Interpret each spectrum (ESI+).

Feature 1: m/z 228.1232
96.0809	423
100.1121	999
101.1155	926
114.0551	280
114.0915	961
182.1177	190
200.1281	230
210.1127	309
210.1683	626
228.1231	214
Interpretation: Composition C11H18NO4+; not identified further. Observed at 3.4 min.
Annotated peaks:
96.0809 = C6H10N+
100.1121 = C6H14N+
114.0551 = C5H8NO2+
114.0915 = C6H12NO+
182.1177 = C10H16NO2+ loss of CH2O2
200.1281 = C10H18NO3+ loss of CO
210.1127 = C11H16NO3+ loss of H2O
228.1231 = C11H18NO4+ (precursor)

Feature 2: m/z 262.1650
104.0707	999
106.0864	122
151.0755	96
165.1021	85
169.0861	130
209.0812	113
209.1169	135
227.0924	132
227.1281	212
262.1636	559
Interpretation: Composition C12H24NO5+; not identified further. Observed at 3.4 min.
Annotated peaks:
151.0755 = C9H11O2+
169.0861 = C9H13O3+ loss of C3H11NO2
209.1169 = C12H17O3+ loss of 2 H2O + NH3
227.1281 = C12H19O4+ loss of H2O + NH3
262.1636 = C12H24NO5+ (precursor)

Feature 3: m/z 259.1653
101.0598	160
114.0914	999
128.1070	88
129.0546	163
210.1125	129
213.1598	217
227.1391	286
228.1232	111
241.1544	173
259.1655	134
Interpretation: Ion C12H23N2O4+, likely [M+H]+ of C12H22N2O4; structure open. Observed at 3.4 min.
Annotated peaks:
101.0598 = C5H9O2+
114.0914 = C6H12NO+
128.1070 = C7H14NO+
129.0546 = C6H9O3+
210.1125 = C11H16NO3+ loss of CH7NO
213.1598 = C11H21N2O2+ loss of CH2O2
227.1391 = C11H19N2O3+ loss of CH4O
228.1232 = C11H18NO4+ loss of CH5N
241.1544 = C12H21N2O3+ loss of H2O
259.1655 = C12H23N2O4+ (precursor)

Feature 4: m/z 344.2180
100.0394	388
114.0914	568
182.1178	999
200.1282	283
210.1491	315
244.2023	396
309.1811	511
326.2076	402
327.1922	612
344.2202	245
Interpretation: Ion C16H30N3O5+, likely [M+H]+ of C16H29N3O5; structure open. Observed at 3.5 min.
Annotated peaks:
100.0394 = C4H6NO2+
114.0914 = C6H12NO+
182.1178 = C10H16NO2+
200.1282 = C10H18NO3+
210.1491 = C12H20NO2+
244.2023 = C12H26N3O2+
309.1811 = C16H25N2O4+ loss of H2O + NH3
326.2076 = C16H28N3O4+ loss of H2O
327.1922 = C16H27N2O5+ loss of NH3
344.2202 = C16H30N3O5+ (precursor)

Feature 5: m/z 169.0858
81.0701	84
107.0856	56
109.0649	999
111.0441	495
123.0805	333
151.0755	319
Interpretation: Level 3: related to the [M+H-H2O]+ ion of 3-hydroxy-4,6-nonadienoic acid, CCC=CC=CC(O)CC(=O)O, with +O (+15.9949 Da). Ion formula C9H13O3+. Treat the relationship as a lead only. Observed at 3.5 min.
Annotated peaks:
81.0701 = C6H9+ loss of C3H4O3
107.0856 = C8H11+ loss of CH2O3
109.0649 = C7H9O+ loss of C2H4O2
111.0441 = C6H7O2+ loss of C3H6O
123.0805 = C8H11O+ loss of CH2O2
151.0755 = C9H11O2+ loss of H2O

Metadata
Source given for the study: environmental samples
Instrument: Q Exactive
Material: reef water dissolved organic matter
Setting: coral reef
Dataset: Moorea2021 Diel PearlJam Recharge
